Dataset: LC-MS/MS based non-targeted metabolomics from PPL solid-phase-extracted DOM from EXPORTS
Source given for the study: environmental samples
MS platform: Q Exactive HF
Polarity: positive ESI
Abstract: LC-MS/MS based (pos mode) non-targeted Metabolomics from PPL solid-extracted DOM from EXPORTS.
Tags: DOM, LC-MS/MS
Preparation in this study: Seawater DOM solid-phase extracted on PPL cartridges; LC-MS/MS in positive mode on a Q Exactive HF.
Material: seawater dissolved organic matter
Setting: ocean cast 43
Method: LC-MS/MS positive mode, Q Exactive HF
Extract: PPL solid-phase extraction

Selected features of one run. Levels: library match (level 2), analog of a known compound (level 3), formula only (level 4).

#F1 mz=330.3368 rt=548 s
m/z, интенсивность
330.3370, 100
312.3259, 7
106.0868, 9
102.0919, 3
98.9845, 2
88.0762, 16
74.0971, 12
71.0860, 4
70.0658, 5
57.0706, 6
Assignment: Ion formula C20H44NO2+; adduct and structure open. Class: Fatty Acyls. Estimated probability 1.00.
Peaks: 57.0706: C4H9+ | 71.0860: C5H11+ | 330.3370: C20H44NO2+ precursor

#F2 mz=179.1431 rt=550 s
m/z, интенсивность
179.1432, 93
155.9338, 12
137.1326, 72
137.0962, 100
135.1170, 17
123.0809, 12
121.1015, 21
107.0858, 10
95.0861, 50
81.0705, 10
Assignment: Ion C12H19O+, likely [M+H]+ of C12H18O; structure open. Estimated probability 0.75.
Peaks: 81.0705: C6H9+ (loss of C6H10O) | 95.0861: C7H11+ (loss of C5H8O) | 107.0858: C8H11+ (loss of C4H8O) | 121.1015: C9H13+ (loss of C3H6O) | 123.0809: C8H11O+ (loss of C4H8) | 135.1170: C10H15+ (loss of C2H4O) | 137.0962: C9H13O+ (loss of C3H6) | 137.1326: C10H17+ (loss of C2H2O) | 179.1432: C12H19O+ precursor

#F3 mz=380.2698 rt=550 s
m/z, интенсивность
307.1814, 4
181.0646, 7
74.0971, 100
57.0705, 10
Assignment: Best formula C24H33N3O as [M+H]+; not identified further.
Peaks: 57.0705: C4H9+ | 74.0971: C4H12N+ | 181.0646: C13H9O+ (loss of C11H25N3) | 307.1814: C20H23N2O+ (loss of C4H11N)

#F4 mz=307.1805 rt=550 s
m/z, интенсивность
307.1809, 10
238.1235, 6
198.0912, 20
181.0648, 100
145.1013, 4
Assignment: Ion formula C20H23N2O+; adduct and structure open. Estimated probability 0.98.
Peaks: 145.1013: C11H13+ (loss of C9H10N2O) | 181.0648: C13H9O+ (loss of C7H14N2) | 198.0912: C13H12NO+ (loss of C7H11N) | 238.1235: C16H16NO+ (loss of C4H7N) | 307.1809: C20H23N2O+ precursor

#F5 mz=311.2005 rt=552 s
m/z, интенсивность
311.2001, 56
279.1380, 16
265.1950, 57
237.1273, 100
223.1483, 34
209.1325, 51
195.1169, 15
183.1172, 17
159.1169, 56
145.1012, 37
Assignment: Ion formula C21H27O2+; adduct and structure open. Estimated probability 0.99.
Peaks: 145.1012: C11H13+ (loss of C10H14O2) | 159.1169: C12H15+ (loss of C9H12O2) | 183.1172: C14H15+ (loss of C7H12O2) | 195.1169: C15H15+ (loss of C6H12O2) | 209.1325: C16H17+ (loss of C5H10O2) | 223.1483: C17H19+ (loss of C4H8O2) | 237.1273: C17H17O+ (loss of C4H10O) | 311.2001: C21H27O2+ precursor

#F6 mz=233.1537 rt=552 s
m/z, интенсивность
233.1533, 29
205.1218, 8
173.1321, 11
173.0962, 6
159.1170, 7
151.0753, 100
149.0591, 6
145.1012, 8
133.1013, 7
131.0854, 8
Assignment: Ion formula C15H21O2+; adduct and structure open. Estimated probability 1.00.
Peaks: 131.0854: C10H11+ (loss of C5H10O2) | 133.1013: C10H13+ (loss of C5H8O2) | 145.1012: C11H13+ (loss of C4H8O2) | 151.0753: C9H11O2+ (loss of C6H10) | 159.1170: C12H15+ (loss of C3H6O2) | 173.0962: C12H13O+ (loss of C3H8O) | 233.1533: C15H21O2+ precursor
Possible structures for C15H20O2 [M+H]+ (probability): Helenine, C=C1C(=O)OC2CC3(C)CCCC(C)C3=CC12 0.28 | something else 0.72

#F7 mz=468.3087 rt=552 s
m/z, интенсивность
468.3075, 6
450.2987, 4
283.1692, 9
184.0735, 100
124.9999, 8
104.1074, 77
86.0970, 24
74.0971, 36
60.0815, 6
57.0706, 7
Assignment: Fragments are those of a lysophosphatidylcholine. Mass fits LPC 14:0, C22H46NO7P, as [M+H]+.
Peaks: 57.0706: C4H9+ | 60.0815: C3H10N+ | 74.0971: C4H12N+ | 86.0970: C5H12N+ | 104.1074: C5H14NO+ | 124.9999: C2H6O4P+ | 184.0735: C5H15NO4P+ | 450.2987: C22H45NO6P+ (loss of H2O) | 468.3075: C22H47NO7P+ precursor

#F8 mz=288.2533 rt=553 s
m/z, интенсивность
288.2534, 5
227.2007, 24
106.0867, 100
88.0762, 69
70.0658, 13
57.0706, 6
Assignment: Lauryl diethanolamide, C16H33NO3, [M+H]+, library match (level 2). SMILES CCCCCCCCCCCC(=O)N(CCO)CCO Branching and double-bond position are not determined by this spectrum.
Peaks: 57.0706: C4H9+ | 70.0658: C4H8N+ | 88.0762: C4H10NO+ | 106.0867: C4H12NO2+ (loss of C12H22O) | 227.2007: C14H27O2+ (loss of C2H7NO) | 288.2534: C16H34NO3+ precursor

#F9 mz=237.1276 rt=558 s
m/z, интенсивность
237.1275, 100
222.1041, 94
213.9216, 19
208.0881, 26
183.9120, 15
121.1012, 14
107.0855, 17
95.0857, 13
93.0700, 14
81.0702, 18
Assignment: Ion formula C17H17O+; adduct and structure open. Estimated probability 0.97.
Peaks: 81.0702: C6H9+ (loss of C11H8O) | 93.0700: C7H9+ (loss of C10H8O) | 95.0857: C7H11+ (loss of C10H6O) | 107.0855: C8H11+ (loss of C9H6O) | 121.1012: C9H13+ (loss of C8H4O) | 208.0881: C15H12O+• | 222.1041: C16H14O+• | 237.1275: C17H17O+ precursor

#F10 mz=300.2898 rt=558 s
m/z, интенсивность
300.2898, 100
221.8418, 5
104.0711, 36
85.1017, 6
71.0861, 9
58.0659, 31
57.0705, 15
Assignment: Ion formula C18H38NO2+; adduct and structure open. Estimated probability 1.00.
Peaks: 57.0705: C4H9+ | 58.0659: C3H8N+ | 71.0861: C5H11+ | 85.1017: C6H13+ | 104.0711: C4H10NO2+ (loss of C14H28) | 300.2898: C18H38NO2+ precursor
Possible structures (probability): laurcetium, CCCCCCCCCCCC[N+](C)(C)CC(=O)OCC as [M]+ 0.06 | carboxymethyl-dimethyl-tetradecylazanium, CCCCCCCCCCCCCC[N+](C)(C)CC(=O)O as [M+H]+ 0.04 | something else 0.90

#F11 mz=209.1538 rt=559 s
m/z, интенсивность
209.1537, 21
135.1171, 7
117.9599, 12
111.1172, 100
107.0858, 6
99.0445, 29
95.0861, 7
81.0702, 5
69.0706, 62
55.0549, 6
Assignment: Ion formula C13H21O2+; adduct and structure open. Estimated probability 0.99.
Peaks: 55.0549: C4H7+ (loss of C9H14O2) | 69.0706: C5H9+ (loss of C8H12O2) | 81.0702: C6H9+ (loss of C7H12O2) | 95.0861: C7H11+ (loss of C6H10O2) | 99.0445: C5H7O2+ (loss of C8H14) | 107.0858: C8H11+ (loss of C5H10O2) | 111.1172: C8H15+ (loss of C5H6O2) | 135.1171: C10H15+ (loss of C3H6O2) | 209.1537: C13H21O2+ precursor

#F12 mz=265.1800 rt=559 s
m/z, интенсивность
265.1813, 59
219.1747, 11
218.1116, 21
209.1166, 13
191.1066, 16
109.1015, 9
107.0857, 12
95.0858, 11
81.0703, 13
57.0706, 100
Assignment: Ion formula C16H25O3+; adduct and structure open. Estimated probability 1.00.
Peaks: 57.0706: C4H9+ | 81.0703: C6H9+ (loss of C10H16O3) | 95.0858: C7H11+ (loss of C9H14O3) | 107.0857: C8H11+ (loss of C8H14O3) | 109.1015: C8H13+ (loss of C8H12O3) | 191.1066: C12H15O2+ (loss of C4H10O) | 219.1747: C15H23O+ (loss of CH2O2) | 265.1813: C16H25O3+ precursor

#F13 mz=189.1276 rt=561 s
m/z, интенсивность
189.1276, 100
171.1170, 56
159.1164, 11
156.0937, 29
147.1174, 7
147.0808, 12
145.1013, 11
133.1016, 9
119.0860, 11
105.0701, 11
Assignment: Ion formula C13H17O+; adduct and structure open. Estimated probability 1.00.
Peaks: 105.0701: C8H9+ (loss of C5H8O) | 119.0860: C9H11+ (loss of C4H6O) | 133.1016: C10H13+ (loss of C3H4O) | 145.1013: C11H13+ (loss of C2H4O) | 147.0808: C10H11O+ (loss of C3H6) | 147.1174: C11H15+ (loss of C2H2O) | 156.0937: C12H12+• | 171.1170: C13H15+ (loss of H2O) | 189.1276: C13H17O+ precursor

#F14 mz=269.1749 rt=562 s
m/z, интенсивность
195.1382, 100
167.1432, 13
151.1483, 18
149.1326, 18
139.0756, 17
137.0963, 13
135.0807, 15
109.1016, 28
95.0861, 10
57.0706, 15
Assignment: Ion C15H25O4+, likely [M+H]+ of C15H24O4; structure open. Estimated probability 0.91.
Peaks: 57.0706: C4H9+ | 95.0861: C7H11+ (loss of C8H14O4) | 109.1016: C8H13+ (loss of C7H12O4) | 135.0807: C9H11O+ (loss of C6H14O3) | 137.0963: C9H13O+ (loss of C6H12O3) | 139.0756: C8H11O2+ (loss of C7H14O2) | 149.1326: C11H17+ (loss of C4H8O4) | 151.1483: C11H19+ (loss of C4H6O4) | 167.1432: C11H19O+ (loss of C4H6O3) | 195.1382: C12H19O2+ (loss of C3H6O2)

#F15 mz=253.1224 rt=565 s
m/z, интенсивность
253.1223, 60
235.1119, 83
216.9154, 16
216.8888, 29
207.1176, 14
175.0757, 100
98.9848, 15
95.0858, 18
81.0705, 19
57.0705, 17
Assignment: Ion C17H17O2+, likely [M+H]+ of C17H16O2; structure open. Estimated probability 0.88.
Peaks: 57.0705: C4H9+ (loss of C13H8O2) | 81.0705: C6H9+ (loss of C11H8O2) | 95.0858: C7H11+ (loss of C10H6O2) | 175.0757: C11H11O2+ (loss of C6H6) | 207.1176: C16H15+ (loss of CH2O2) | 235.1119: C17H15O+ (loss of H2O) | 253.1223: C17H17O2+ precursor

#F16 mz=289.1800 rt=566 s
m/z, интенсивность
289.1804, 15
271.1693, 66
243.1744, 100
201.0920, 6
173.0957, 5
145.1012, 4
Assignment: Ion C18H25O3+, likely [M+H]+ of C18H24O3; structure open. Estimated probability 0.94.
Peaks: 145.1012: C11H13+ (loss of C7H12O3) | 201.0920: C13H13O2+ (loss of C5H12O) | 243.1744: C17H23O+ (loss of CH2O2) | 289.1804: C18H25O3+ precursor

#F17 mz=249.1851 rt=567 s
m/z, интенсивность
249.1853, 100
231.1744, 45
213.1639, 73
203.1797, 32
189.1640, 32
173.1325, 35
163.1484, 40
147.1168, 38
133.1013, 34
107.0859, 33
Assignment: Ion formula C16H25O2+; adduct and structure open. Estimated probability 1.00.
Peaks: 107.0859: C8H11+ (loss of C8H14O2) | 133.1013: C10H13+ (loss of C6H12O2) | 147.1168: C11H15+ (loss of C5H10O2) | 163.1484: C12H19+ (loss of C4H6O2) | 173.1325: C13H17+ (loss of C3H8O2) | 189.1640: C14H21+ (loss of C2H4O2) | 203.1797: C15H23+ (loss of CH2O2) | 213.1639: C16H21+ (loss of 2 H2O) | 231.1744: C16H23O+ (loss of H2O) | 249.1853: C16H25O2+ precursor

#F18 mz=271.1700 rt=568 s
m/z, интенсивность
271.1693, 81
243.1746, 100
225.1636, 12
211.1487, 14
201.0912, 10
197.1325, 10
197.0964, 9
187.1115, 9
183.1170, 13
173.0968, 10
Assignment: Ion formula C18H23O2+; adduct and structure open. Estimated probability 0.99.
Peaks: 173.0968: C12H13O+ (loss of C6H10O) | 183.1170: C14H15+ (loss of C4H8O2) | 187.1115: C13H15O+ (loss of C5H8O) | 197.0964: C14H13O+ (loss of C4H10O) | 197.1325: C15H17+ (loss of C3H6O2) | 201.0912: C13H13O2+ (loss of C5H10) | 211.1487: C16H19+ (loss of C2H4O2) | 225.1636: C17H21+ (loss of CH2O2) | 243.1746: C17H23O+ (loss of CO) | 271.1693: C18H23O2+ precursor

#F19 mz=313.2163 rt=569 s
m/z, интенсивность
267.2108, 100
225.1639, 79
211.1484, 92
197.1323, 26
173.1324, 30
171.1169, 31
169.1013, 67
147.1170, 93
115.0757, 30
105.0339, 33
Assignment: Ion formula C21H29O2+; adduct and structure open. Class: Prenol lipids. Estimated probability 1.00.
Peaks: 105.0339: C7H5O+ | 115.0757: C6H11O2+ (loss of C15H18) | 147.1170: C11H15+ (loss of C10H14O2) | 169.1013: C13H13+ (loss of C8H16O2) | 171.1169: C13H15+ (loss of C8H14O2) | 173.1324: C13H17+ (loss of C8H12O2) | 197.1323: C15H17+ (loss of C6H12O2) | 211.1484: C16H19+ (loss of C5H10O2) | 225.1639: C17H21+ (loss of C4H8O2) | 267.2108: C20H27+ (loss of CH2O2)

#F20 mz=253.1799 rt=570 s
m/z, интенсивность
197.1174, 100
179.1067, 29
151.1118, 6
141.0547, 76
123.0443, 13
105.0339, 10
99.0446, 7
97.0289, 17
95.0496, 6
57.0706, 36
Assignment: Ion C15H25O3+, likely [M+H]+ of C15H24O3; structure open. Estimated probability 0.95.
Peaks: 57.0706: C4H9+ (loss of C11H16O3) | 95.0496: C6H7O+ (loss of C9H18O2) | 97.0289: C5H5O2+ (loss of C10H20O) | 99.0446: C5H7O2+ (loss of C10H18O) | 105.0339: C7H5O+ (loss of C8H20O2) | 123.0443: C7H7O2+ (loss of C8H18O) | 141.0547: C7H9O3+ (loss of C8H16) | 151.1118: C10H15O+ (loss of C5H10O2) | 179.1067: C11H15O2+ (loss of C4H10O) | 197.1174: C11H17O3+ (loss of C4H8)
Possible structures for C15H24O3 [M+H]+ (probability): 5,7-ditert-butyl-8-oxabicyclo[3.2.1]octane-3,6-dione, CC(C)(C)C1C(=O)C2(C(C)(C)C)CC(=O)CC1O2 0.09 | CC(C)(C)CC(=O)C=CC=CC(=O)OC(C)(C)C (in silico) 0.04 | something else 0.87

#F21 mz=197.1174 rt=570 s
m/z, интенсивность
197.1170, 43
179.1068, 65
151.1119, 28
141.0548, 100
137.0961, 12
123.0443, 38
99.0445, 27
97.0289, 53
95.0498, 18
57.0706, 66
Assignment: Ion formula C11H17O3+; adduct and structure open. Estimated probability 1.00. Possibly an in-source product of F20.
Peaks: 57.0706: C4H9+ (loss of C7H8O3) | 95.0498: C6H7O+ (loss of C5H10O2) | 97.0289: C5H5O2+ (loss of C6H12O) | 99.0445: C5H7O2+ (loss of C6H10O) | 123.0443: C7H7O2+ (loss of C4H10O) | 137.0961: C9H13O+ (loss of C2H4O2) | 141.0548: C7H9O3+ (loss of C4H8) | 151.1119: C10H15O+ (loss of CH2O2) | 179.1068: C11H15O2+ (loss of H2O) | 197.1170: C11H17O3+ precursor

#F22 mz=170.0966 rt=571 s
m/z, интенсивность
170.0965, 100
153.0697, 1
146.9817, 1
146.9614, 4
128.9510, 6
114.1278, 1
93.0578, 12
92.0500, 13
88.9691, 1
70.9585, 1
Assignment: Ion formula C12H12N+; adduct and structure open. Estimated probability 1.00.
Peaks: 92.0500: C6H6N+ (loss of C6H6) | 93.0578: C6H7N+• | 153.0697: C12H9+ (loss of NH3) | 170.0965: C12H12N+ precursor

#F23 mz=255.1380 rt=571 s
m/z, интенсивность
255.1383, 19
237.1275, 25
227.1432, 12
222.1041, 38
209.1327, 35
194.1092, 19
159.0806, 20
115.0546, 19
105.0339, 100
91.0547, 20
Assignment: Ion formula C17H19O2+; adduct and structure open. Estimated probability 1.00.
Peaks: 91.0547: C7H7+ (loss of C10H12O2) | 105.0339: C7H5O+ (loss of C10H14O) | 115.0546: C9H7+ (loss of C8H12O2) | 159.0806: C11H11O+ (loss of C6H8O) | 194.1092: C15H14+• | 209.1327: C16H17+ (loss of CH2O2) | 222.1041: C16H14O+• | 227.1432: C16H19O+ (loss of CO) | 237.1275: C17H17O+ (loss of H2O) | 255.1383: C17H19O2+ precursor

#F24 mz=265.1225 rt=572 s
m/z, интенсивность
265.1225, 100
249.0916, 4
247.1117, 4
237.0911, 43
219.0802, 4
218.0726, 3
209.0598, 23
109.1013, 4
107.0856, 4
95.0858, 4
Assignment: Ion formula C18H17O2+; adduct and structure open. Estimated probability 0.99.
Peaks: 95.0858: C7H11+ (loss of C11H6O2) | 107.0856: C8H11+ (loss of C10H6O2) | 209.0598: C14H9O2+ (loss of C4H8) | 237.0911: C16H13O2+ (loss of C2H4) | 247.1117: C18H15O+ (loss of H2O) | 249.0916: C17H13O2+ (loss of CH4) | 265.1225: C18H17O2+ precursor

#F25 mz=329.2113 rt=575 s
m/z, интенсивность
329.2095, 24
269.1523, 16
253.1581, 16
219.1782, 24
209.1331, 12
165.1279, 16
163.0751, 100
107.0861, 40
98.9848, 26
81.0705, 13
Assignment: Ion formula C21H29O3+; adduct and structure open. Estimated probability 1.00.
Peaks: 81.0705: C6H9+ | 107.0861: C8H11+ | 163.0751: C10H11O2+ (loss of C11H18O) | 165.1279: C11H17O+ (loss of C10H12O2) | 209.1331: C16H17+ (loss of C5H12O3) | 329.2095: C21H29O3+ precursor

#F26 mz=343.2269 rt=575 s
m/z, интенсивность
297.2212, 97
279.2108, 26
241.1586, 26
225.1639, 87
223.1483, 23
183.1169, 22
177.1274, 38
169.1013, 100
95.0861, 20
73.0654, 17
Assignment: Ion formula C22H31O3+; adduct and structure open. Estimated probability 1.00.
Peaks: 73.0654: C4H9O+ | 95.0861: C7H11+ | 169.1013: C13H13+ (loss of C9H18O3) | 177.1274: C12H17O+ (loss of C10H14O2) | 183.1169: C14H15+ (loss of C8H16O3) | 223.1483: C17H19+ (loss of C5H12O3) | 225.1639: C17H21+ (loss of C5H10O3) | 241.1586: C17H21O+ (loss of C5H10O2) | 279.2108: C21H27+ (loss of CH2O2 + H2O)

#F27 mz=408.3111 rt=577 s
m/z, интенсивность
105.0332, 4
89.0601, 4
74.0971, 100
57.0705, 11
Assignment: Ion formula C24H42NO4+; adduct and structure open. Estimated probability 0.97.
Peaks: 57.0705: C4H9+ | 74.0971: C4H12N+ | 105.0332: C7H5O+

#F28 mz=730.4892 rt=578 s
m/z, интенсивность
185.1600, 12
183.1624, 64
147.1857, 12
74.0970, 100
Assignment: Unknown.

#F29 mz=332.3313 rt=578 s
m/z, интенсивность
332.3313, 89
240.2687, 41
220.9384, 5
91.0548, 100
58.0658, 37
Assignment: [M]+ of C23H42N: Benzyl-dimethyl-tetradecylammonium, CCCCCCCCCCCCCC[N+](C)(C)Cc1ccccc1, or an isomer much like it. Estimated probability 0.95.
Peaks: 58.0658: C3H8N+ | 91.0548: C7H7+ | 240.2687: C16H34N+ (loss of C7H8) | 332.3313: C23H42N+ precursor
Possible structures for C23H42N [M]+ (probability): Benzyl-dimethyl-tetradecylammonium, CCCCCCCCCCCCCC[N+](C)(C)Cc1ccccc1 0.95 | something else 0.05

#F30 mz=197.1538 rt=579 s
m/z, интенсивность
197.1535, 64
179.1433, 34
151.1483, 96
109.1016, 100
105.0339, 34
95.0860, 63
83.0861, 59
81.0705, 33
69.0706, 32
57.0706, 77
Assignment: Ion formula C12H21O2+; adduct and structure open. Estimated probability 1.00.
Peaks: 57.0706: C4H9+ (loss of C8H12O2) | 69.0706: C5H9+ (loss of C7H12O2) | 81.0705: C6H9+ (loss of C6H12O2) | 83.0861: C6H11+ (loss of C6H10O2) | 95.0860: C7H11+ (loss of C5H10O2) | 109.1016: C8H13+ (loss of C4H8O2) | 151.1483: C11H19+ (loss of CH2O2) | 179.1433: C12H19O+ (loss of H2O) | 197.1535: C12H21O2+ precursor
